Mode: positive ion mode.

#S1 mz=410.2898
95.0859 ; intensité 3
107.0858 ; intensité 3
109.1015 ; intensité 3
117.0549 ; intensité 100 = C5H9O3+
121.1014 ; intensité 4
133.1012 ; intensité 3
145.1011 ; intensité 3
191.1063 ; intensité 3
203.1067 ; intensité 6 = C13H15O2+
221.1171 ; intensité 36 = C13H17O3+
241.1584 ; intensité 3
269.1537 ; intensité 5
273.1847 ; intensité 3
281.1382 ; intensité 66 = C15H21O5+
283.1691 ; intensité 3
301.1797 ; intensité 7
315.2305 ; intensité 4
329.1741 ; intensité 7
337.2007 ; intensité 7 = C19H29O5+ (loss of C4H11N)
343.2267 ; intensité 4
361.1990 ; intensité 5
361.2381 ; intensité 3
Call: C23H40NO5+; most likely C23H36O5 as [M+NH4]+. No structure assigned. Confidence 0.95. RT 629 s.

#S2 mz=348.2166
155.0853 ; intensité 3
169.1011 ; intensité 4
183.1168 ; intensité 3
195.1169 ; intensité 9
197.1325 ; intensité 16 = C15H17+
211.1481 ; intensité 36 = C16H19+
215.1067 ; intensité 3
221.1326 ; intensité 7 = C17H17+
225.1276 ; intensité 5
239.1430 ; intensité 39 = C17H19O+
255.1380 ; intensité 17 = C17H19O2+ (loss of C3H11NO2)
257.1535 ; intensité 28 = C17H21O2+ (loss of C3H9NO2)
267.1379 ; intensité 15 = C18H19O2+ (loss of C2H11NO2)
271.1692 ; intensité 100 = C18H23O2+ (loss of C2H7NO2)
281.1538 ; intensité 6 = C19H21O2+ (loss of CH9NO2)
299.1643 ; intensité 33 = C19H23O3+ (loss of CH7NO)
313.2171 ; intensité 2
317.1747 ; intensité 12 = C19H25O4+ (loss of CH5N)
331.1904 ; intensité 7 = C20H27O4+ (loss of NH3)
348.2201 ; intensité 5 = C20H30NO4+ precursor
Call: C20H30NO4+; most likely C20H26O4 as [M+NH4]+. No structure assigned. Confidence 0.97. RT 625 s.

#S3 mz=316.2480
79.0548 ; intensité 4 = C6H7+
81.0705 ; intensité 8 = C6H9+
83.0861 ; intensité 16 = C6H11+
91.0548 ; intensité 4 = C7H7+
93.0704 ; intensité 18 = C7H9+
95.0860 ; intensité 84 = C7H11+
97.0652 ; intensité 20 = C6H9O+
97.1016 ; intensité 4
107.0859 ; intensité 42 = C8H11+
109.1015 ; intensité 49 = C8H13+
111.0807 ; intensité 7 = C7H11O+
119.0857 ; intensité 8 = C9H11+
121.1014 ; intensité 27 = C9H13+
123.1170 ; intensité 5 = C9H15+
125.0962 ; intensité 11 = C8H13O+
135.1169 ; intensité 100 = C10H15+
149.1325 ; intensité 11 = C11H17+
151.1481 ; intensité 6 = C11H19+
153.1273 ; intensité 44 = C10H17O+
191.1794 ; intensité 16 = C14H23+
209.1899 ; intensité 10 = C14H25O+
281.2105 ; intensité 5 = C17H29O3+ (loss of H2O + NH3)
Call: Ion formula C17H34NO4+; adduct and structure open. Confidence 1.00. RT 612 s.

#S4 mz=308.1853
157.1011 ; intensité 8 = C12H13+
171.1167 ; intensité 30 = C13H15+
199.1116 ; intensité 19 = C14H15O+
217.1222 ; intensité 11 = C14H17O2+ (loss of C3H9NO2)
227.1066 ; intensité 6 = C15H15O2+ (loss of C2H11NO2)
231.1378 ; intensité 100 = C15H19O2+ (loss of C2H7NO2)
259.1327 ; intensité 7 = C16H19O3+ (loss of CH7NO)
277.1432 ; intensité 7 = C16H21O4+ (loss of CH5N)
291.1590 ; intensité 7 = C17H23O4+ (loss of NH3)
Call: Ion formula C17H26NO4+; adduct and structure open. Confidence 1.00. RT 602 s.

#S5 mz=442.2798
95.0860 ; intensité 6 = C7H11+
97.0652 ; intensité 10 = C6H9O+
97.1016 ; intensité 24 = C7H13+
111.1171 ; intensité 23 = C8H15+
117.0549 ; intensité 100 = C5H9O3+
119.0857 ; intensité 7 = C9H11+
121.1014 ; intensité 11 = C9H13+
133.0649 ; intensité 5 = C9H9O+
135.0805 ; intensité 8 = C9H11O+
139.1117 ; intensité 41 = C9H15O+
147.0804 ; intensité 28 = C10H11O+
149.0960 ; intensité 8 = C10H13O+
161.0808 ; intensité 9 = C7H13O4+
161.0961 ; intensité 5 = C11H13O+
163.0753 ; intensité 5 = C10H11O2+
163.1117 ; intensité 16 = C11H15O+
171.1379 ; intensité 54 = C10H19O2+
191.1066 ; intensité 28 = C12H15O2+
241.1586 ; intensité 7 = C17H21O+
333.2065 ; intensité 10 = C20H29O4+
375.2163 ; intensité 25 = C22H31O5+ (loss of CH9NO2)
393.2269 ; intensité 35 = C22H33O6+ (loss of CH7NO)
Call: Ion formula C23H40NO7+; adduct and structure open. Confidence 0.99. RT 623 s.

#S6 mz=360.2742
81.0704 ; intensité 4 = C6H9+
83.0861 ; intensité 14 = C6H11+
91.0546 ; intensité 3
93.0704 ; intensité 15 = C7H9+
95.0860 ; intensité 47 = C7H11+
97.0652 ; intensité 11 = C6H9O+
103.0394 ; intensité 12 = C4H7O3+
107.0859 ; intensité 33 = C8H11+
109.1015 ; intensité 30 = C8H13+
111.0807 ; intensité 4 = C7H11O+
117.0548 ; intensité 32 = C5H9O3+
119.0857 ; intensité 6 = C9H11+
121.1013 ; intensité 25 = C9H13+
123.1170 ; intensité 3
125.0962 ; intensité 7 = C8H13O+
135.0652 ; intensité 39 = C5H11O4+
135.1168 ; intensité 100 = C10H15+
149.1324 ; intensité 11 = C11H17+
153.1273 ; intensité 24 = C10H17O+
191.1793 ; intensité 25 = C14H23+
209.1899 ; intensité 6 = C14H25O+
283.1692 ; intensité 8
Call: C19H38NO5+; most likely C19H34O5 as [M+NH4]+. No structure assigned. Confidence 0.98. RT 615 s.

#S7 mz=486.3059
81.0705 ; intensité 3
95.0860 ; intensité 4 = C7H11+
97.0653 ; intensité 4 = C6H9O+
97.1017 ; intensité 6 = C7H13+
111.1172 ; intensité 7 = C8H15+
117.0549 ; intensité 100 = C5H9O3+
121.0651 ; intensité 4
121.1014 ; intensité 5 = C9H13+
133.0649 ; intensité 3
135.0805 ; intensité 3
139.1117 ; intensité 13 = C9H15O+
147.0804 ; intensité 6 = C10H11O+
147.1169 ; intensité 9 = C11H15+
149.0960 ; intensité 3
161.0810 ; intensité 8 = C7H13O4+
163.1116 ; intensité 3
171.1380 ; intensité 14 = C10H19O2+
191.1066 ; intensité 5 = C12H15O2+
241.1588 ; intensité 4
275.2007 ; intensité 3
419.2410 ; intensité 7
437.2532 ; intensité 16 = C24H37O7+ (loss of CH7NO)
Call: C25H44NO8+; most likely C25H40O8 as [M+NH4]+. No structure assigned. Confidence 0.96. RT 625 s.

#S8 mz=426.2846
81.0705 ; intensité 18 = C6H9+
95.0860 ; intensité 19 = C7H11+
97.1016 ; intensité 20 = C7H13+
117.0549 ; intensité 100 = C5H9O3+
121.1014 ; intensité 13 = C9H13+
137.1326 ; intensité 77 = C10H17+
145.1013 ; intensité 15 = C11H13+
149.0962 ; intensité 12 = C10H13O+
155.1431 ; intensité 83 = C10H19O+
177.0911 ; intensité 11 = C11H13O2+
255.1223 ; intensité 16 = C13H19O5+
265.0704 ; intensité 11
299.2003 ; intensité 22 = C20H27O2+
313.2163 ; intensité 15 = C21H29O2+
317.1755 ; intensité 53
331.2271 ; intensité 25 = C21H31O3+ (loss of C2H9NO3)
345.1695 ; intensité 37
349.2003 ; intensité 12 = C20H29O5+ (loss of C3H11NO)
359.2214 ; intensité 18 = C22H31O4+ (loss of CH9NO2)
377.1949 ; intensité 22
391.2474 ; intensité 11 = C23H35O5+ (loss of H2O + NH3)
409.2594 ; intensité 12 = C23H37O6+ (loss of NH3)
Call: C23H40NO6+; most likely C23H36O6 as [M+NH4]+. No structure assigned. Confidence 0.98. RT 621 s.

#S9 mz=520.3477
79.0547 ; intensité 3
81.0704 ; intensité 2
83.0861 ; intensité 12 = C6H11+
91.0547 ; intensité 4
93.0703 ; intensité 18 = C7H9+
95.0859 ; intensité 7 = C7H11+
97.1016 ; intensité 2
103.0393 ; intensité 2
105.0702 ; intensité 3
107.0858 ; intensité 31 = C8H11+
109.1014 ; intensité 7 = C8H13+
117.0548 ; intensité 55 = C5H9O3+
119.0857 ; intensité 8 = C9H11+
121.1013 ; intensité 26 = C9H13+
123.1170 ; intensité 3
133.1013 ; intensité 2
135.0652 ; intensité 5 = C5H11O4+
135.1168 ; intensité 100 = C10H15+
147.1169 ; intensité 3
149.1325 ; intensité 14 = C11H17+
179.0913 ; intensité 14 = C7H15O5+
191.1793 ; intensité 29 = C14H23+
Call: C26H50NO9+; most likely C26H46O9 as [M+NH4]+. No structure assigned. Confidence 0.93. RT 638 s.

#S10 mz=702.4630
87.0446 ; intensité 14 = C4H7O2+
97.0653 ; intensité 2
99.0809 ; intensité 4 = C6H11O+
101.0965 ; intensité 2
115.0757 ; intensité 7 = C6H11O2+
117.0549 ; intensité 14 = C5H9O3+
117.0913 ; intensité 10 = C6H13O2+
131.0704 ; intensité 84 = C6H11O3+
145.0860 ; intensité 100 = C7H13O3+
157.1225 ; intensité 2
175.1331 ; intensité 4
189.1123 ; intensité 3
203.1278 ; intensité 3
Call: C33H68NO14+; most likely C33H64O14 as [M+NH4]+. No structure assigned. Confidence 0.92. RT 614 s.

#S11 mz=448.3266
81.0704 ; intensité 6 = C6H9+
83.0861 ; intensité 15 = C6H11+
87.0446 ; intensité 5 = C4H7O2+
91.0547 ; intensité 5 = C7H7+
93.0704 ; intensité 23 = C7H9+
95.0860 ; intensité 43 = C7H11+
97.0653 ; intensité 11 = C6H9O+
107.0859 ; intensité 33 = C8H11+
109.1015 ; intensité 29 = C8H13+
111.0808 ; intensité 5 = C7H11O+
117.0549 ; intensité 100 = C5H9O3+
119.0857 ; intensité 7 = C9H11+
121.1014 ; intensité 27 = C9H13+
125.0963 ; intensité 8 = C8H13O+
135.1169 ; intensité 97 = C10H15+
149.1325 ; intensité 18 = C11H17+
153.1273 ; intensité 21 = C10H17O+
163.0966 ; intensité 8 = C7H15O4+
191.1794 ; intensité 25 = C14H23+
209.1899 ; intensité 6 = C14H25O+
223.1175 ; intensité 63 = C9H19O6+
285.1487 ; intensité 6
Call: C23H46NO7+; most likely C23H42O7 as [M+NH4]+. No structure assigned. Confidence 0.94. RT 611 s.

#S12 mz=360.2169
81.0705 ; intensité 5 = C6H9+
83.0861 ; intensité 14 = C6H11+
93.0704 ; intensité 16 = C7H9+
95.0860 ; intensité 45 = C7H11+
97.0652 ; intensité 11 = C6H9O+
103.0393 ; intensité 10 = C4H7O3+
107.0858 ; intensité 32 = C8H11+
109.1015 ; intensité 29 = C8H13+
111.0807 ; intensité 4
117.0548 ; intensité 33 = C5H9O3+
119.0857 ; intensité 7 = C9H11+
121.1013 ; intensité 25 = C9H13+
123.1170 ; intensité 4
125.0962 ; intensité 7 = C8H13O+
135.0652 ; intensité 39 = C5H11O4+
135.1169 ; intensité 100 = C10H15+
149.1325 ; intensité 12 = C11H17+
153.1273 ; intensité 24 = C10H17O+
191.1793 ; intensité 24 = C14H23+
209.1898 ; intensité 6 = C14H25O+
283.1691 ; intensité 13 = C19H23O2+ (loss of C2H7NO2)
329.1746 ; intensité 4
Call: Ion formula C21H30NO4+; adduct and structure open. Confidence 0.99. RT 616 s.

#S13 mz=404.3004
81.0705 ; intensité 5 = C6H9+
83.0861 ; intensité 14 = C6H11+
87.0446 ; intensité 4 = C4H7O2+
91.0547 ; intensité 3
93.0704 ; intensité 16 = C7H9+
95.0860 ; intensité 45 = C7H11+
97.0653 ; intensité 10 = C6H9O+
107.0859 ; intensité 33 = C8H11+
109.1015 ; intensité 30 = C8H13+
111.0808 ; intensité 4
117.0549 ; intensité 79 = C5H9O3+
119.0707 ; intensité 4
119.0856 ; intensité 6 = C9H11+
121.1014 ; intensité 25 = C9H13+
123.1170 ; intensité 4
125.0963 ; intensité 7 = C8H13O+
135.1169 ; intensité 100 = C10H15+
149.1325 ; intensité 12 = C11H17+
153.1273 ; intensité 22 = C10H17O+
179.0914 ; intensité 40 = C7H15O5+
191.1793 ; intensité 27 = C14H23+
209.1899 ; intensité 6 = C14H25O+
Call: C21H42NO6+; most likely C21H38O6 as [M+NH4]+. No structure assigned. Confidence 0.98. RT 613 s.

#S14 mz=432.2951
79.0547 ; intensité 3
83.0860 ; intensité 13 = C6H11+
91.0546 ; intensité 4 = C7H7+
93.0702 ; intensité 16 = C7H9+
95.0859 ; intensité 8 = C7H11+
97.1015 ; intensité 3
103.0392 ; intensité 3
105.0701 ; intensité 3
107.0857 ; intensité 38 = C8H11+
109.1013 ; intensité 7 = C8H13+
117.0547 ; intensité 23 = C5H9O3+
119.0856 ; intensité 8 = C9H11+
121.1012 ; intensité 30 = C9H13+
123.1168 ; intensité 3
131.0702 ; intensité 5 = C6H11O3+
135.0652 ; intensité 8 = C5H11O4+
135.1167 ; intensité 100 = C10H15+
149.1322 ; intensité 13 = C11H17+
191.1791 ; intensité 23 = C14H23+
225.1481 ; intensité 3
281.2106 ; intensité 5 = C17H29O3+
Call: C22H42NO7+; most likely C22H38O7 as [M+NH4]+. No structure assigned. Confidence 0.98. RT 635 s.

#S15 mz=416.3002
79.0548 ; intensité 5 = C6H7+
81.0705 ; intensité 11 = C6H9+
91.0547 ; intensité 10 = C7H7+
93.0704 ; intensité 100 = C7H9+
95.0496 ; intensité 5 = C6H7O+
95.0860 ; intensité 5 = C7H11+
105.0702 ; intensité 4
107.0859 ; intensité 25 = C8H11+
109.1015 ; intensité 4
117.0549 ; intensité 8 = C5H9O3+
117.0912 ; intensité 7 = C6H13O2+
119.0858 ; intensité 4 = C9H11+
121.1014 ; intensité 19 = C9H13+
123.1171 ; intensité 2
133.1012 ; intensité 2
135.0653 ; intensité 5 = C5H11O4+
135.1169 ; intensité 3
147.1169 ; intensité 11 = C11H15+
149.1325 ; intensité 85 = C11H17+
251.1485 ; intensité 11 = C11H23O6+
289.2165 ; intensité 2
Call: C22H42NO6+; most likely C22H38O6 as [M+NH4]+. No structure assigned. Confidence 0.96. RT 635 s.

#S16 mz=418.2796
79.0548 ; intensité 3
83.0861 ; intensité 14 = C6H11+
91.0546 ; intensité 4
93.0703 ; intensité 14 = C7H9+
95.0859 ; intensité 10 = C7H11+
103.0393 ; intensité 7 = C4H7O3+
105.0702 ; intensité 4 = C8H9+
107.0858 ; intensité 35 = C8H11+
109.1014 ; intensité 8 = C8H13+
115.0756 ; intensité 4 = C6H11O2+
117.0548 ; intensité 22 = C5H9O3+
119.0857 ; intensité 7 = C9H11+
121.1013 ; intensité 32 = C9H13+
131.0704 ; intensité 5 = C6H11O3+
135.0652 ; intensité 15 = C5H11O4+
135.1168 ; intensité 100 = C10H15+
149.1325 ; intensité 12 = C11H17+
167.1066 ; intensité 5 = C10H15O2+
191.1793 ; intensité 25 = C14H23+
195.1380 ; intensité 6 = C12H19O2+
209.1899 ; intensité 5 = C14H25O+
281.2112 ; intensité 5 = C17H29O3+
Call: C21H40NO7+; most likely C21H36O7 as [M+NH4]+. No structure assigned. Confidence 0.98. RT 607 s.

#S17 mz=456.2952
87.0446 ; intensité 3
95.0860 ; intensité 3
107.0859 ; intensité 3
117.0549 ; intensité 100 = C5H9O3+
119.0858 ; intensité 3
121.0650 ; intensité 4 = C8H9O+
123.1170 ; intensité 10 = C9H15+
133.0649 ; intensité 3
135.0805 ; intensité 3
141.1274 ; intensité 30 = C9H17O+
147.0805 ; intensité 10 = C10H11O+
149.0961 ; intensité 3
161.0808 ; intensité 5 = C7H13O4+
161.0960 ; intensité 4
163.1117 ; intensité 4
173.0961 ; intensité 4
175.1118 ; intensité 5 = C12H15O+
187.1117 ; intensité 3
191.1066 ; intensité 7 = C12H15O2+
305.2104 ; intensité 3
367.2116 ; intensité 6 = C20H31O6+ (loss of C4H11NO)
439.2698 ; intensité 5 = C24H39O7+ (loss of NH3)
Call: C24H42NO7+; most likely C24H38O7 as [M+NH4]+. No structure assigned. Confidence 0.98. RT 603 s.

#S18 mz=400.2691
93.0704 ; intensité 15 = C7H9+
95.0860 ; intensité 9 = C7H11+
107.0859 ; intensité 11 = C8H11+
117.0549 ; intensité 100 = C5H9O3+
121.1014 ; intensité 14 = C9H13+
135.1169 ; intensité 24 = C10H15+
147.0805 ; intensité 17 = C10H11O+
149.0962 ; intensité 10 = C10H13O+
161.0962 ; intensité 13 = C11H13O+
163.1118 ; intensité 32 = C11H15O+
205.1223 ; intensité 10 = C13H17O2+
217.1588 ; intensité 11 = C15H21O+
227.1794 ; intensité 9
255.1743 ; intensité 13 = C18H23O+
273.1847 ; intensité 27 = C18H25O2+
287.2004 ; intensité 16 = C19H27O2+
291.1949 ; intensité 12 = C18H27O3+
305.2114 ; intensité 27 = C19H29O3+ (loss of C2H9NO3)
315.1960 ; intensité 9 = C20H27O3+ (loss of CH11NO3)
333.2063 ; intensité 13 = C20H29O4+ (loss of CH9NO2)
351.2174 ; intensité 16 = C20H31O5+ (loss of CH7NO)
383.2451 ; intensité 9
Call: C21H38NO6+; most likely C21H34O6 as [M+NH4]+. No structure assigned. Confidence 0.94. RT 609 s.

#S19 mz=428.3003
85.1017 ; intensité 7 = C6H13+
87.0446 ; intensité 48 = C4H7O2+
103.0393 ; intensité 26 = C4H7O3+
105.0702 ; intensité 7 = C8H9+
117.0548 ; intensité 17 = C5H9O3+
119.0856 ; intensité 7 = C9H11+
121.0649 ; intensité 22 = C8H9O+
131.0703 ; intensité 6 = C6H11O3+
133.0648 ; intensité 13 = C9H9O+
135.0804 ; intensité 23 = C9H11O+
147.0804 ; intensité 9 = C10H11O+
147.1167 ; intensité 100 = C11H15+
149.0960 ; intensité 10 = C10H13O+
153.0909 ; intensité 13 = C9H13O2+
159.0803 ; intensité 7 = C11H11O+
161.0958 ; intensité 13 = C11H13O+
163.1115 ; intensité 6 = C11H15O+
165.0909 ; intensité 11 = C10H13O2+
177.0909 ; intensité 6 = C11H13O2+
179.1065 ; intensité 7 = C11H15O2+
221.1170 ; intensité 25 = C13H17O3+
285.1330 ; intensité 12 = C14H21O6+
Call: Ion formula C23H42NO6+; adduct and structure open. Confidence 0.97. RT 634 s.

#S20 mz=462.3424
79.0548 ; intensité 3
81.0705 ; intensité 8 = C6H9+
91.0395 ; intensité 3
91.0548 ; intensité 8 = C7H7+
93.0704 ; intensité 100 = C7H9+
95.0497 ; intensité 4
95.0860 ; intensité 5 = C7H11+
105.0703 ; intensité 3
107.0859 ; intensité 20 = C8H11+
109.1015 ; intensité 3
117.0913 ; intensité 3
119.0858 ; intensité 3
121.1014 ; intensité 14 = C9H13+
131.0704 ; intensité 10 = C6H11O3+
133.1012 ; intensité 3
135.1169 ; intensité 3
147.1168 ; intensité 7 = C11H15+
149.0808 ; intensité 7 = C6H13O4+
149.1325 ; intensité 92 = C11H17+
189.1638 ; intensité 5 = C14H21+
207.1745 ; intensité 4
265.1646 ; intensité 19 = C12H25O6+
Call: C24H48NO7+; most likely C24H44O7 as [M+NH4]+. No structure assigned. Confidence 0.93. RT 631 s.

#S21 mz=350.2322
149.1324 ; intensité 5 = C11H17+
157.1011 ; intensité 7 = C12H13+
171.1166 ; intensité 8 = C13H15+
177.0908 ; intensité 6 = C11H13O2+
185.1324 ; intensité 5 = C14H17+
197.1326 ; intensité 6
199.1480 ; intensité 27 = C15H19+
203.1065 ; intensité 5 = C13H15O2+
213.1637 ; intensité 48 = C16H21+
217.1224 ; intensité 7 = C14H17O2+
223.1480 ; intensité 16 = C17H19+
227.1429 ; intensité 18
231.1377 ; intensité 8 = C15H19O2+
241.1584 ; intensité 100 = C17H21O+
257.1536 ; intensité 5 = C17H21O2+ (loss of C3H11NO2)
259.1691 ; intensité 27 = C17H23O2+ (loss of C3H9NO2)
269.1534 ; intensité 74 = C18H21O2+ (loss of C2H11NO2)
273.1846 ; intensité 88 = C18H25O2+ (loss of C2H7NO2)
283.1691 ; intensité 9 = C19H23O2+ (loss of CH9NO2)
301.1795 ; intensité 54 = C19H25O3+ (loss of CH7NO)
319.1901 ; intensité 8 = C19H27O4+ (loss of CH5N)
333.2083 ; intensité 6
Call: Ion formula C20H32NO4+; adduct and structure open. Confidence 1.00. RT 632 s.

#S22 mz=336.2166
143.0854 ; intensité 5 = C11H11+
157.1011 ; intensité 4 = C12H13+
163.0752 ; intensité 2
171.1167 ; intensité 4 = C13H15+
183.1167 ; intensité 3
185.0967 ; intensité 2
185.1324 ; intensité 17 = C14H17+
199.1480 ; intensité 36 = C15H19+
203.1066 ; intensité 4 = C13H15O2+
209.1324 ; intensité 7 = C16H17+
213.1272 ; intensité 9
217.1222 ; intensité 7 = C14H17O2+
227.1429 ; intensité 60 = C16H19O+
245.1534 ; intensité 18 = C16H21O2+ (loss of C3H9NO2)
255.1378 ; intensité 28 = C17H19O2+ (loss of C2H11NO2)
259.1690 ; intensité 100 = C17H23O2+ (loss of C2H7NO2)
269.1533 ; intensité 3
287.1639 ; intensité 23 = C18H23O3+ (loss of CH7NO)
301.2159 ; intensité 4
305.1745 ; intensité 7 = C18H25O4+ (loss of CH5N)
319.1905 ; intensité 6 = C19H27O4+ (loss of NH3)
336.2166 ; intensité 2 = C19H30NO4+ precursor
Call: Ion formula C19H30NO4+; adduct and structure open. Confidence 1.00. RT 626 s.

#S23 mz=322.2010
143.0854 ; intensité 3
157.1011 ; intensité 3
171.1168 ; intensité 12 = C13H15+
185.1325 ; intensité 35 = C14H17+
199.1117 ; intensité 4
203.1065 ; intensité 4
213.1273 ; intensité 34 = C15H17O+
231.1379 ; intensité 15 = C15H19O2+ (loss of C3H9NO2)
241.1223 ; intensité 13 = C16H17O2+ (loss of C2H11NO2)
245.1535 ; intensité 100 = C16H21O2+ (loss of C2H7NO2)
273.1484 ; intensité 14 = C17H21O3+ (loss of CH7NO)
291.1590 ; intensité 6 = C17H23O4+ (loss of CH5N)
305.1747 ; intensité 6 = C18H25O4+ (loss of NH3)
322.2025 ; intensité 2 = C18H28NO4+ precursor
Call: Ion formula C18H28NO4+; adduct and structure open. Confidence 1.00. RT 614 s.

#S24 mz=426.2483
95.0860 ; intensité 7 = C7H11+
97.1016 ; intensité 61 = C7H13+
117.0549 ; intensité 25 = C5H9O3+
121.1014 ; intensité 7 = C9H13+
137.1325 ; intensité 9 = C10H17+
139.1118 ; intensité 7 = C9H15O+
155.1430 ; intensité 8 = C10H19O+
171.1379 ; intensité 15 = C10H19O2+
179.0703 ; intensité 6 = C10H11O3+
207.0653 ; intensité 16 = C11H11O4+
221.0807 ; intensité 12 = C12H13O4+
265.0706 ; intensité 34
299.1642 ; intensité 16 = C19H23O3+
299.2005 ; intensité 9 = C20H27O2+
313.2163 ; intensité 7 = C21H29O2+
317.1748 ; intensité 100 = C19H25O4+
319.1903 ; intensité 17 = C19H27O4+
331.2269 ; intensité 9 = C21H31O3+ (loss of CH5NO4)
345.1696 ; intensité 70 = C20H25O5+ (loss of C2H11NO2)
349.2008 ; intensité 35 = C20H29O5+ (loss of C2H7NO2)
359.2220 ; intensité 8
377.1954 ; intensité 94 = C21H29O6+ (loss of CH7NO)
Call: C22H36NO7+; most likely C22H32O7 as [M+NH4]+. No structure assigned. Confidence 0.98. RT 613 s.

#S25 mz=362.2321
143.0855 ; intensité 3
169.1010 ; intensité 3
183.1167 ; intensité 3
197.1324 ; intensité 3
203.1066 ; intensité 4
209.1324 ; intensité 8
211.1480 ; intensité 16 = C16H19+
215.1063 ; intensité 3
225.1636 ; intensité 33 = C17H21+
229.1223 ; intensité 4
235.1480 ; intensité 11 = C18H19+
239.1429 ; intensité 7
253.1585 ; intensité 51 = C18H21O+
269.1534 ; intensité 15 = C18H21O2+ (loss of C3H11NO2)
271.1690 ; intensité 25 = C18H23O2+ (loss of C3H9NO2)
281.1534 ; intensité 26 = C19H21O2+ (loss of C2H11NO2)
285.1846 ; intensité 100 = C19H25O2+ (loss of C2H7NO2)
295.1693 ; intensité 9 = C20H23O2+ (loss of CH9NO2)
313.1797 ; intensité 40 = C20H25O3+ (loss of CH7NO)
331.1901 ; intensité 10 = C20H27O4+ (loss of CH5N)
345.2056 ; intensité 6 = C21H29O4+ (loss of NH3)
362.2326 ; intensité 3 = C21H32NO4+ precursor
Call: C21H32NO4+; most likely C21H28O4 as [M+NH4]+. No structure assigned. Confidence 0.86. RT 636 s.

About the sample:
Source given for the study: environmental samples
Instrument: Q Exactive
Preparation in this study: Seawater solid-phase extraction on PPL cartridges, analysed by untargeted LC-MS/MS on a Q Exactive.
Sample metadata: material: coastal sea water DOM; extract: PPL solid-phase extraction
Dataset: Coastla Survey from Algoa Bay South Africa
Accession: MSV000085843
